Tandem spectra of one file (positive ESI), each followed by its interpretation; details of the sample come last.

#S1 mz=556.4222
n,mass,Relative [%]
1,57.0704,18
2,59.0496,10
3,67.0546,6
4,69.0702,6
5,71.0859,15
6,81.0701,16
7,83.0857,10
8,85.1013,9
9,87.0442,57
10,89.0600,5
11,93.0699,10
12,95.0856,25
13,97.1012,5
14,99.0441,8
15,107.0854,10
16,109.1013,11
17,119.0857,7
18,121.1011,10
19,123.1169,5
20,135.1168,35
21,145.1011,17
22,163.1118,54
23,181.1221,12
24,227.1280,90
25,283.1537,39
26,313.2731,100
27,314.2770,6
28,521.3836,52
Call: C31H58NO7+; most likely C31H54O7 as [M+NH4]+. No structure assigned. Likely class: Glycerolipids. Elutes at 5.9 min.
Assigned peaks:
- 57.0704: C4H9+
- 59.0496: C3H7O+
- 67.0546: C5H7+
- 69.0702: C5H9+
- 71.0859: C5H11+
- 81.0701: C6H9+
- 83.0857: C6H11+
- 85.1013: C6H13+
- 87.0442: C4H7O2+
- 93.0699: C7H9+
- 95.0856: C7H11+
- 97.1012: C7H13+
- 99.0441: C5H7O2+
- 107.0854: C8H11+
- 109.1013: C8H13+
- 119.0857: C9H11+
- 123.1169: C9H15+
- 135.1168: C10H15+
- 145.1011: C11H13+
- 163.1118: C11H15O+
- 181.1221: C11H17O2+
- 227.1280: C12H19O4+
- 283.1537: C15H23O5+
- 313.2731: C19H37O3+
- 521.3836: C31H53O6+

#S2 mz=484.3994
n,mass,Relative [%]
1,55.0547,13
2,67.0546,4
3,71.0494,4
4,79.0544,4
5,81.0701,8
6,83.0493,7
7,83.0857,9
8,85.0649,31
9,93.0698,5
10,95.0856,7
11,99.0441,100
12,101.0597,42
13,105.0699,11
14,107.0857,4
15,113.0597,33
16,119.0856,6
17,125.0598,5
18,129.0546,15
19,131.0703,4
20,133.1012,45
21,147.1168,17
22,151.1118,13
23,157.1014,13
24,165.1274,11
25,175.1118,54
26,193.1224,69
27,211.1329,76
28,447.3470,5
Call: C28H54NO5+; most likely C28H50O5 as [M+NH4]+. No structure assigned. Elutes at 6.0 min.
Assigned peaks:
- 55.0547: C4H7+
- 67.0546: C5H7+
- 81.0701: C6H9+
- 83.0493: C5H7O+
- 83.0857: C6H11+
- 85.0649: C5H9O+
- 93.0698: C7H9+
- 95.0856: C7H11+
- 99.0441: C5H7O2+
- 101.0597: C5H9O2+
- 105.0699: C8H9+
- 113.0597: C6H9O2+
- 119.0856: C9H11+
- 125.0598: C7H9O2+
- 129.0546: C6H9O3+
- 147.1168: C11H15+
- 151.1118: C10H15O+
- 157.1014: C12H13+
- 165.1274: C11H17O+
- 175.1118: C12H15O+
- 193.1224: C12H17O2+
- 211.1329: C12H19O3+

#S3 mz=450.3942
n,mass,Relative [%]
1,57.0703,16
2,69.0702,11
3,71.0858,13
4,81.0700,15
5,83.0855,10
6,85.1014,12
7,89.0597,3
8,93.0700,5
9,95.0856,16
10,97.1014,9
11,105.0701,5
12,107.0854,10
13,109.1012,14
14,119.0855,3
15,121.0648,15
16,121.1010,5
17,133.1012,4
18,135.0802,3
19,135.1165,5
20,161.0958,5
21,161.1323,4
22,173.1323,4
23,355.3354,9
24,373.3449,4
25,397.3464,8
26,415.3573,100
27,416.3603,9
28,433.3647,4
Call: Composition C28H52NO3+; not identified further. Elutes at 6.0 min.
Assigned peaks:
- 57.0703: C4H9+
- 69.0702: C5H9+
- 71.0858: C5H11+
- 81.0700: C6H9+
- 83.0855: C6H11+
- 85.1014: C6H13+
- 93.0700: C7H9+
- 95.0856: C7H11+
- 97.1014: C7H13+
- 105.0701: C8H9+
- 107.0854: C8H11+
- 109.1012: C8H13+
- 121.0648: C8H9O+
- 135.1165: C10H15+
- 161.0958: C11H13O+
- 161.1323: C12H17+
- 173.1323: C13H17+
- 355.3354: C26H43+
- 373.3449: C26H45O+
- 397.3464: C28H45O+
- 415.3573: C28H47O2+

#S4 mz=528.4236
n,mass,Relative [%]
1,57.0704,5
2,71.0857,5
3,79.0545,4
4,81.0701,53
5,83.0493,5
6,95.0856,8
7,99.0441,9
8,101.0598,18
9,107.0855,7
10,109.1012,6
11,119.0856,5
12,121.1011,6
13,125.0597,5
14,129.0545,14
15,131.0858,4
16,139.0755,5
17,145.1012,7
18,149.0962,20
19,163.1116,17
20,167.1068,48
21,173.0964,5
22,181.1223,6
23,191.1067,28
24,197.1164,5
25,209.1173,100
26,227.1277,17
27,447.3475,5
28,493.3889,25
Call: C30H58NO6+; most likely C30H54O6 as [M+NH4]+. No structure assigned. Elutes at 6.1 min.
Assigned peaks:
- 57.0704: C4H9+
- 71.0857: C5H11+
- 79.0545: C6H7+
- 81.0701: C6H9+
- 83.0493: C5H7O+
- 95.0856: C7H11+
- 99.0441: C5H7O2+
- 101.0598: C5H9O2+
- 107.0855: C8H11+
- 109.1012: C8H13+
- 119.0856: C9H11+
- 125.0597: C7H9O2+
- 129.0545: C6H9O3+
- 131.0858: C10H11+
- 139.0755: C8H11O2+
- 145.1012: C11H13+
- 149.0962: C10H13O+
- 163.1116: C11H15O+
- 167.1068: C10H15O2+
- 173.0964: C12H13O+
- 181.1223: C11H17O2+
- 191.1067: C12H15O2+
- 197.1164: C11H17O3+
- 209.1173: C12H17O3+
- 227.1277: C12H19O4+
- 447.3475: C28H47O4+
- 493.3889: C30H53O5+

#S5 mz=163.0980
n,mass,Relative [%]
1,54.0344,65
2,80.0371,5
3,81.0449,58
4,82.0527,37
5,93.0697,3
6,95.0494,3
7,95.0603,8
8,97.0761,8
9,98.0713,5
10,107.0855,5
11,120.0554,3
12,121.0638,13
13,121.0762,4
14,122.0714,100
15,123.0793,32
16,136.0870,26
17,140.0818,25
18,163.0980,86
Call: Composition C8H11N4+; not identified further. Elutes at 5.9 min.
Assigned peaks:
- 54.0344: C3H4N+
- 81.0449: C4H5N2+
- 95.0603: C5H7N2+
- 97.0761: C5H9N2+
- 98.0713: C4H8N3+
- 121.0638: C6H7N3+•
- 121.0762: C7H9N2+
- 122.0714: C6H8N3+
- 136.0870: C7H10N3+
- 163.0980: C8H11N4+ precursor

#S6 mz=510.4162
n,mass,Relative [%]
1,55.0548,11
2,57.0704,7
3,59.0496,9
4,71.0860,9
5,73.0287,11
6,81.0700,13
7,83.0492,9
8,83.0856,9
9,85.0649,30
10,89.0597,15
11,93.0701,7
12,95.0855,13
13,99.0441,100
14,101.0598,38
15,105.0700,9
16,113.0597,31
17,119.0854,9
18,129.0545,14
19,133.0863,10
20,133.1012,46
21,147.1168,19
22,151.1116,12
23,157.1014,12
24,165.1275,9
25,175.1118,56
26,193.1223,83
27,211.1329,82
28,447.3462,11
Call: C30H56NO5+; most likely C30H52O5 as [M+NH4]+. No structure assigned. Elutes at 6.0 min.
Assigned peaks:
- 55.0548: C4H7+
- 57.0704: C4H9+
- 59.0496: C3H7O+
- 71.0860: C5H11+
- 73.0287: C3H5O2+
- 81.0700: C6H9+
- 83.0492: C5H7O+
- 83.0856: C6H11+
- 85.0649: C5H9O+
- 93.0701: C7H9+
- 95.0855: C7H11+
- 99.0441: C5H7O2+
- 101.0598: C5H9O2+
- 105.0700: C8H9+
- 113.0597: C6H9O2+
- 119.0854: C9H11+
- 129.0545: C6H9O3+
- 147.1168: C11H15+
- 151.1116: C10H15O+
- 157.1014: C12H13+
- 165.1275: C11H17O+
- 175.1118: C12H15O+
- 193.1223: C12H17O2+
- 211.1329: C12H19O3+
- 447.3462: C28H47O4+

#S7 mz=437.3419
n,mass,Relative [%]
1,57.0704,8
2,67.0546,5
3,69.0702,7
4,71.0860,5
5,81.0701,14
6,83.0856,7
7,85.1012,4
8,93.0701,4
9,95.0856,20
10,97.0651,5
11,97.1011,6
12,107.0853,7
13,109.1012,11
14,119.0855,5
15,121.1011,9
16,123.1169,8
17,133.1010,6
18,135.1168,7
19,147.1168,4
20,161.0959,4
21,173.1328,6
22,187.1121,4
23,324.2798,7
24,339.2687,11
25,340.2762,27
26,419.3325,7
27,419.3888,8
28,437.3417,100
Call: Composition C30H45O2+; not identified further. Elutes at 5.9 min.
Assigned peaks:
- 57.0704: C4H9+
- 67.0546: C5H7+
- 69.0702: C5H9+
- 71.0860: C5H11+
- 81.0701: C6H9+
- 83.0856: C6H11+
- 85.1012: C6H13+
- 93.0701: C7H9+
- 95.0856: C7H11+
- 97.0651: C6H9O+
- 97.1011: C7H13+
- 107.0853: C8H11+
- 109.1012: C8H13+
- 119.0855: C9H11+
- 123.1169: C9H15+
- 135.1168: C10H15+
- 147.1168: C11H15+
- 161.0959: C11H13O+
- 173.1328: C13H17+
- 187.1121: C13H15O+
- 324.2798: C24H36+•
- 339.2687: C24H35O+
- 340.2762: C24H36O+•
- 419.3325: C30H43O+
- 437.3417: C30H45O2+ precursor

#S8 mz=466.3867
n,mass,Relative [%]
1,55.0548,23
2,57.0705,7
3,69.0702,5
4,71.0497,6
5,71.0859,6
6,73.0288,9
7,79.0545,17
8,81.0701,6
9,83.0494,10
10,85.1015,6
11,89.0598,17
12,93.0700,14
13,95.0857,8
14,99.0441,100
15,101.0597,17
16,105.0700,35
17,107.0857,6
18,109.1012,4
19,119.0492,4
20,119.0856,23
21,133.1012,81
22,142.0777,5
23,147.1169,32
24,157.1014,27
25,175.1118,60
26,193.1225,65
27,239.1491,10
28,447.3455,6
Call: C28H52NO4+; most likely C28H48O4 as [M+NH4]+. No structure assigned. Elutes at 6.2 min.
Assigned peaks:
- 55.0548: C4H7+
- 57.0705: C4H9+
- 69.0702: C5H9+
- 71.0497: C4H7O+
- 71.0859: C5H11+
- 73.0288: C3H5O2+
- 79.0545: C6H7+
- 81.0701: C6H9+
- 83.0494: C5H7O+
- 85.1015: C6H13+
- 93.0700: C7H9+
- 95.0857: C7H11+
- 99.0441: C5H7O2+
- 101.0597: C5H9O2+
- 105.0700: C8H9+
- 107.0857: C8H11+
- 109.1012: C8H13+
- 119.0856: C9H11+
- 147.1169: C11H15+
- 157.1014: C12H13+
- 175.1118: C12H15O+
- 193.1225: C12H17O2+

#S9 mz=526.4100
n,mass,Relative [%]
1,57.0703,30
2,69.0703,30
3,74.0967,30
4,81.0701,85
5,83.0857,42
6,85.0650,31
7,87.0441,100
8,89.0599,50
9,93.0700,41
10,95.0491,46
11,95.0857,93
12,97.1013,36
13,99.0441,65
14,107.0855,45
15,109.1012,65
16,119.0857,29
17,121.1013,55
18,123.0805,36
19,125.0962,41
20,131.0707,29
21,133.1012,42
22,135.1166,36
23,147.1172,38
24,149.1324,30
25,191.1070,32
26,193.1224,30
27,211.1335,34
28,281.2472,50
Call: Composition C30H56NO6+; not identified further. Elutes at 5.8 min.
Assigned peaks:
- 57.0703: C4H9+
- 69.0703: C5H9+
- 81.0701: C6H9+
- 83.0857: C6H11+
- 85.0650: C5H9O+
- 87.0441: C4H7O2+
- 93.0700: C7H9+
- 95.0491: C6H7O+
- 95.0857: C7H11+
- 97.1013: C7H13+
- 99.0441: C5H7O2+
- 107.0855: C8H11+
- 109.1012: C8H13+
- 119.0857: C9H11+
- 131.0707: C6H11O3+
- 135.1166: C10H15+
- 147.1172: C11H15+
- 149.1324: C11H17+
- 191.1070: C12H15O2+
- 193.1224: C12H17O2+
- 211.1335: C12H19O3+
- 281.2472: C18H33O2+

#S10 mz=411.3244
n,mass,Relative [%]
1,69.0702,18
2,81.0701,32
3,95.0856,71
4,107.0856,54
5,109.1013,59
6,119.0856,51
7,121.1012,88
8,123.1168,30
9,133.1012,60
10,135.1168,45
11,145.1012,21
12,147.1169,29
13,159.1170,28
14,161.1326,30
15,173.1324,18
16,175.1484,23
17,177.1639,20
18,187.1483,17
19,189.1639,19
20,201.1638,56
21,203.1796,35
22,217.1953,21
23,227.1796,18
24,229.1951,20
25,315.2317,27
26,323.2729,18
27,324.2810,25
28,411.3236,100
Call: Composition C28H43O2+; not identified further. Elutes at 5.8 min.
Assigned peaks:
- 69.0702: C5H9+
- 81.0701: C6H9+
- 95.0856: C7H11+
- 107.0856: C8H11+
- 109.1013: C8H13+
- 119.0856: C9H11+
- 123.1168: C9H15+
- 135.1168: C10H15+
- 145.1012: C11H13+
- 147.1169: C11H15+
- 159.1170: C12H15+
- 161.1326: C12H17+
- 173.1324: C13H17+
- 175.1484: C13H19+
- 177.1639: C13H21+
- 187.1483: C14H19+
- 189.1639: C14H21+
- 201.1638: C15H21+
- 203.1796: C15H23+
- 217.1953: C16H25+
- 227.1796: C17H23+
- 229.1951: C17H25+
- 315.2317: C21H31O2+
- 323.2729: C24H35+
- 324.2810: C24H36+•
- 411.3236: C28H43O2+ precursor

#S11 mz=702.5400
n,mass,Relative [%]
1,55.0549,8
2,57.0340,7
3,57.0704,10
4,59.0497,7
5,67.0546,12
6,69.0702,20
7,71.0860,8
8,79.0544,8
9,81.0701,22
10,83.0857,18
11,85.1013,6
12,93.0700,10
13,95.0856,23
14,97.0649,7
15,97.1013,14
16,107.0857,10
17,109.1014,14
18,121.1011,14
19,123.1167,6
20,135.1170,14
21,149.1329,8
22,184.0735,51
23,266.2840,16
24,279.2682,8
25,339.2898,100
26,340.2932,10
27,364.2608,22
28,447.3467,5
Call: Composition C39H77NO7P+; not identified further. Likely class: Glycerophospholipids. Elutes at 6.2 min.
Assigned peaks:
- 55.0549: C4H7+
- 57.0340: C3H5O+
- 57.0704: C4H9+
- 59.0497: C3H7O+
- 67.0546: C5H7+
- 69.0702: C5H9+
- 71.0860: C5H11+
- 79.0544: C6H7+
- 81.0701: C6H9+
- 83.0857: C6H11+
- 85.1013: C6H13+
- 93.0700: C7H9+
- 95.0856: C7H11+
- 97.0649: C6H9O+
- 97.1013: C7H13+
- 107.0857: C8H11+
- 109.1014: C8H13+
- 123.1167: C9H15+
- 135.1170: C10H15+
- 149.1329: C11H17+
- 184.0735: C5H15NO4P+
- 266.2840: C18H36N+
- 279.2682: C19H35O+
- 339.2898: C21H39O3+
- 364.2608: C18H39NO4P+

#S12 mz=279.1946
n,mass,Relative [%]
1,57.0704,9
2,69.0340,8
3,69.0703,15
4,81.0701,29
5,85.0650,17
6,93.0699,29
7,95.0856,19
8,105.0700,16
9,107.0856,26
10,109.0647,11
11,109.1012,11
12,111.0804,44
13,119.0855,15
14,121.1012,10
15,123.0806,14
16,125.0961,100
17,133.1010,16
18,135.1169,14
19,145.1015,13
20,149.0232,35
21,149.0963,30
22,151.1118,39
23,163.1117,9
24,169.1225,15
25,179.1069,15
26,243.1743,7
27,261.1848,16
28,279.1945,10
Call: Composition C17H27O3+; not identified further. Elutes at 5.8 min.
Assigned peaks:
- 57.0704: C4H9+
- 69.0340: C4H5O+
- 69.0703: C5H9+
- 81.0701: C6H9+
- 85.0650: C5H9O+
- 93.0699: C7H9+
- 95.0856: C7H11+
- 105.0700: C8H9+
- 107.0856: C8H11+
- 109.0647: C7H9O+
- 109.1012: C8H13+
- 111.0804: C7H11O+
- 119.0855: C9H11+
- 135.1169: C10H15+
- 145.1015: C11H13+
- 149.0963: C10H13O+
- 151.1118: C10H15O+
- 163.1117: C11H15O+
- 169.1225: C10H17O2+
- 179.1069: C11H15O2+
- 243.1743: C17H23O+
- 261.1848: C17H25O2+
- 279.1945: C17H27O3+ precursor

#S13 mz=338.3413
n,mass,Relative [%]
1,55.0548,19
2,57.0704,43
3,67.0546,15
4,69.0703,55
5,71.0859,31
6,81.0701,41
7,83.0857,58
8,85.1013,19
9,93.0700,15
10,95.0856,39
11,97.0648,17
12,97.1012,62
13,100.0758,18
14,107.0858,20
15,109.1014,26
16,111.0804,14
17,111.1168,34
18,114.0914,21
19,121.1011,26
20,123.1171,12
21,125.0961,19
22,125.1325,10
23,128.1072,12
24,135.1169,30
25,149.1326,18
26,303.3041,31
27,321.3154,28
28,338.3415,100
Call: Composition C22H44NO+; not identified further. Likely class: Fatty Acyls. Elutes at 6.2 min.
Assigned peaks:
- 55.0548: C4H7+
- 57.0704: C4H9+
- 67.0546: C5H7+
- 69.0703: C5H9+
- 71.0859: C5H11+
- 81.0701: C6H9+
- 83.0857: C6H11+
- 85.1013: C6H13+
- 93.0700: C7H9+
- 95.0856: C7H11+
- 97.0648: C6H9O+
- 97.1012: C7H13+
- 100.0758: C5H10NO+
- 107.0858: C8H11+
- 109.1014: C8H13+
- 111.0804: C7H11O+
- 111.1168: C8H15+
- 114.0914: C6H12NO+
- 123.1171: C9H15+
- 125.1325: C9H17+
- 128.1072: C7H14NO+
- 135.1169: C10H15+
- 149.1326: C11H17+
- 303.3041: C22H39+
- 321.3154: C22H41O+
- 338.3415: C22H44NO+ precursor

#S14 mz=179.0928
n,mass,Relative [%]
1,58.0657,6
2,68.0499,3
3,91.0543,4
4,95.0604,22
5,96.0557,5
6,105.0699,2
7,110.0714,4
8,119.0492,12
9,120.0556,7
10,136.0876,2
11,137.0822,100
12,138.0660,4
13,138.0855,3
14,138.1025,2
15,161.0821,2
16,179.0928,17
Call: Composition C8H11N4O+; not identified further. Elutes at 6.1 min.
Assigned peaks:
- 58.0657: C3H8N+
- 95.0604: C5H7N2+
- 96.0557: C4H6N3+
- 110.0714: C5H8N3+
- 120.0556: C6H6N3+
- 137.0822: C6H9N4+
- 179.0928: C8H11N4O+ precursor

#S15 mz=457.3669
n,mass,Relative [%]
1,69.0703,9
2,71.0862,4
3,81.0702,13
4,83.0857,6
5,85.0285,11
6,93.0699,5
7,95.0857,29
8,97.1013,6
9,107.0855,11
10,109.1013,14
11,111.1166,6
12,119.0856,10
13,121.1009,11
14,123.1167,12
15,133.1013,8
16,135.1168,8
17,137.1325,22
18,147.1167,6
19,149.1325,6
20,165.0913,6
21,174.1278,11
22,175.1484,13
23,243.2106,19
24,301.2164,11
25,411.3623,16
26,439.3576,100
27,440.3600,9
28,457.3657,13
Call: C30H49O3+; most likely C30H48O3 as [M+H]+. No structure assigned. Elutes at 6.0 min.
Assigned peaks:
- 69.0703: C5H9+
- 71.0862: C5H11+
- 81.0702: C6H9+
- 83.0857: C6H11+
- 85.0285: C4H5O2+
- 93.0699: C7H9+
- 95.0857: C7H11+
- 97.1013: C7H13+
- 107.0855: C8H11+
- 109.1013: C8H13+
- 111.1166: C8H15+
- 119.0856: C9H11+
- 123.1167: C9H15+
- 135.1168: C10H15+
- 137.1325: C10H17+
- 147.1167: C11H15+
- 149.1325: C11H17+
- 165.0913: C10H13O2+
- 175.1484: C13H19+
- 243.2106: C18H27+
- 301.2164: C20H29O2+
- 411.3623: C29H47O+
- 439.3576: C30H47O2+
- 457.3657: C30H49O3+ precursor

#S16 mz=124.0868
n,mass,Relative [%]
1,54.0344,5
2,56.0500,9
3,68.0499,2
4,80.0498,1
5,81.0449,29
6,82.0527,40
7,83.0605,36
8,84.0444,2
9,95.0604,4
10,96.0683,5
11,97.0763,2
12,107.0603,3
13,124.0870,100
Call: Composition C6H10N3+; not identified further. Elutes at 5.9 min.
Assigned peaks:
- 54.0344: C3H4N+
- 56.0500: C3H6N+
- 68.0499: C4H6N+
- 81.0449: C4H5N2+
- 83.0605: C4H7N2+
- 95.0604: C5H7N2+
- 97.0763: C5H9N2+
- 107.0603: C6H7N2+
- 124.0870: C6H10N3+ precursor

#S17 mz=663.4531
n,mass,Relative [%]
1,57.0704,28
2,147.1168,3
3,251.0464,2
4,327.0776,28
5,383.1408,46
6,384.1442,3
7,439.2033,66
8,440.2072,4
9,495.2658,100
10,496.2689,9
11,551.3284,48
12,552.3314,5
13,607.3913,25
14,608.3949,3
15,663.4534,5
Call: Composition C42H64O4P+; not identified further. Likely class: Organic phosphoric acids and derivatives. Elutes at 5.9 min.
Assigned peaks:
- 57.0704: C4H9+
- 327.0776: C18H16O4P+
- 383.1408: C22H24O4P+
- 439.2033: C26H32O4P+
- 495.2658: C30H40O4P+
- 551.3284: C34H48O4P+
- 607.3913: C38H56O4P+
- 663.4534: C42H64O4P+ precursor

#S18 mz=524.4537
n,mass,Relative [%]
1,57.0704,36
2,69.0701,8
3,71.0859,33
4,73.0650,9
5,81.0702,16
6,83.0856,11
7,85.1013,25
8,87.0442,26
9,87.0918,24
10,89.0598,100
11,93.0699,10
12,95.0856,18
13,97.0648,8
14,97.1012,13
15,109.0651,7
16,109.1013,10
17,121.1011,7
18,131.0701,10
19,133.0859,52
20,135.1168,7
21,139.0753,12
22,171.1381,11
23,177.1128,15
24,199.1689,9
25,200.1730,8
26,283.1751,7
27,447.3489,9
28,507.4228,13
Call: C28H62NO7+; most likely C28H58O7 as [M+NH4]+. No structure assigned. Likely class: Organooxygen compounds. Elutes at 6.0 min.
Candidates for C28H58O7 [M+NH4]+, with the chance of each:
- CCCCCCCCCCCCCCCCOCCOCCOCCOCCOCCOCCO (49%)
- not listed (51%)
Assigned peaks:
- 57.0704: C4H9+
- 69.0701: C5H9+
- 71.0859: C5H11+
- 73.0650: C4H9O+
- 81.0702: C6H9+
- 83.0856: C6H11+
- 85.1013: C6H13+
- 87.0442: C4H7O2+
- 93.0699: C7H9+
- 95.0856: C7H11+
- 97.0648: C6H9O+
- 97.1012: C7H13+
- 109.0651: C7H9O+
- 109.1013: C8H13+
- 131.0701: C6H11O3+
- 135.1168: C10H15+
- 139.0753: C8H11O2+
- 171.1381: C10H19O2+
- 199.1689: C12H23O2+
- 283.1751: C12H27O7+
- 507.4228: C28H59O7+

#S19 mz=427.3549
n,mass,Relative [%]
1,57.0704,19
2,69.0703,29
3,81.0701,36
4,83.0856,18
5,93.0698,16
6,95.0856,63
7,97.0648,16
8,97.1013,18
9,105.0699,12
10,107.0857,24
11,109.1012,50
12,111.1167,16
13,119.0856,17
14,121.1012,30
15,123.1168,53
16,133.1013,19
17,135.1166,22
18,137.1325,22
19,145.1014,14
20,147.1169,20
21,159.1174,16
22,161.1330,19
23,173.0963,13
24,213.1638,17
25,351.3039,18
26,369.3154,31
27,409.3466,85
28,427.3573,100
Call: Composition C29H47O2+; not identified further. Elutes at 6.1 min.
Assigned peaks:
- 57.0704: C4H9+
- 69.0703: C5H9+
- 81.0701: C6H9+
- 83.0856: C6H11+
- 93.0698: C7H9+
- 95.0856: C7H11+
- 97.0648: C6H9O+
- 97.1013: C7H13+
- 105.0699: C8H9+
- 107.0857: C8H11+
- 109.1012: C8H13+
- 111.1167: C8H15+
- 119.0856: C9H11+
- 123.1168: C9H15+
- 135.1166: C10H15+
- 137.1325: C10H17+
- 145.1014: C11H13+
- 147.1169: C11H15+
- 159.1174: C12H15+
- 161.1330: C12H17+
- 173.0963: C12H13O+
- 213.1638: C16H21+
- 351.3039: C26H39+
- 369.3154: C26H41O+
- 409.3466: C29H45O+
- 427.3573: C29H47O2+ precursor

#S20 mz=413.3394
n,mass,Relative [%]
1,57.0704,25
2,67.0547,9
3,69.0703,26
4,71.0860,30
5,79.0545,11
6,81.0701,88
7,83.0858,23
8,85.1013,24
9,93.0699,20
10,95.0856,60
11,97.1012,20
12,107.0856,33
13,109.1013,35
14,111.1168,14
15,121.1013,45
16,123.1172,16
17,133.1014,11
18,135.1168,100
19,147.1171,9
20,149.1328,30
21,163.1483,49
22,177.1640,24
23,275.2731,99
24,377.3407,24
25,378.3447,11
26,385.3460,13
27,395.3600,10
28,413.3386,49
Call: Composition C28H45O2+; not identified further. Elutes at 5.9 min.
Assigned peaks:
- 57.0704: C4H9+
- 67.0547: C5H7+
- 69.0703: C5H9+
- 71.0860: C5H11+
- 79.0545: C6H7+
- 81.0701: C6H9+
- 83.0858: C6H11+
- 85.1013: C6H13+
- 93.0699: C7H9+
- 95.0856: C7H11+
- 97.1012: C7H13+
- 107.0856: C8H11+
- 109.1013: C8H13+
- 111.1168: C8H15+
- 123.1172: C9H15+
- 135.1168: C10H15+
- 147.1171: C11H15+
- 149.1328: C11H17+
- 163.1483: C12H19+
- 177.1640: C13H21+
- 275.2731: C20H35+
- 385.3460: C27H45O+
- 413.3386: C28H45O2+ precursor

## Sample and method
Source: Homo sapiens
Mass spectrometer: Q Exactive
Material: arm skin
Method: C18 positive ESI, Q Exactive
Clinical group: healthy
Extract: ethanol-water (9:1)
Dataset: Amerindians UrbanizationGradient
